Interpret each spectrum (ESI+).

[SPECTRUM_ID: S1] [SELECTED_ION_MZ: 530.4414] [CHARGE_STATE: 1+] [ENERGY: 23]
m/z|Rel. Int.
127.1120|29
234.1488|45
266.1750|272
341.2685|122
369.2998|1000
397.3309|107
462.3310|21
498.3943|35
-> Ion formula C30H60NO6+; adduct and structure open. RT = 6.1 min.
Fragment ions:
- 234.1488 C14H20NO2+
- 266.1750 C15H24NO3+
- 341.2685 C20H37O4+
- 369.2998 C22H41O4+
- 397.3309 C24H45O4+

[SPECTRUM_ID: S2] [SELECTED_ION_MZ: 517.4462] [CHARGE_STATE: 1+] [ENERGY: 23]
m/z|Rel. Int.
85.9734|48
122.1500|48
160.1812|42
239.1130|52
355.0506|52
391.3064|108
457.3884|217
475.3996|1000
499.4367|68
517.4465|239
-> C30H61O6+ fits the precursor and fragments; [M+H]+ of C30H60O6. Structure not assigned. RT = 6.1 min.
Fragment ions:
- 391.3064 C21H43O6+
- 457.3884 C27H53O5+ (loss of C3H8O)
- 475.3996 C27H55O6+ (loss of C3H6)
- 499.4367 C30H59O5+ (loss of H2O)
- 517.4465 precursor

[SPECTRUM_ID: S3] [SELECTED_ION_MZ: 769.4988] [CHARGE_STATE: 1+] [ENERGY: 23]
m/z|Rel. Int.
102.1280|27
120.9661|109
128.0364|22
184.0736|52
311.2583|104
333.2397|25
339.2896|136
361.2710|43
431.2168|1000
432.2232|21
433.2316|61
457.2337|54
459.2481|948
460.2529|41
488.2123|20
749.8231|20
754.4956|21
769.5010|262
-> C40H75NaO10P+; most likely C40H75O10P as [M+Na]+. No structure assigned. Class: Glycerophospholipids. RT = 6.2 min.
Fragment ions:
- 311.2583 C19H35O3+
- 339.2896 C21H39O3+
- 361.2710 C21H38NaO3+
- 431.2168 C19H37NaO7P+
- 433.2316 C19H39NaO7P+
- 459.2481 C21H41NaO7P+
- 769.5010 precursor

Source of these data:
Species: Homo sapiens
MS platform: Thermo Orbitrap Exploris 240
Material: cultured fibroblast cells
Time: 72 hours post infection
Treatment: HCMV infection (TB40/E-GFP)
Strain: HFF-hTERT fibroblasts
This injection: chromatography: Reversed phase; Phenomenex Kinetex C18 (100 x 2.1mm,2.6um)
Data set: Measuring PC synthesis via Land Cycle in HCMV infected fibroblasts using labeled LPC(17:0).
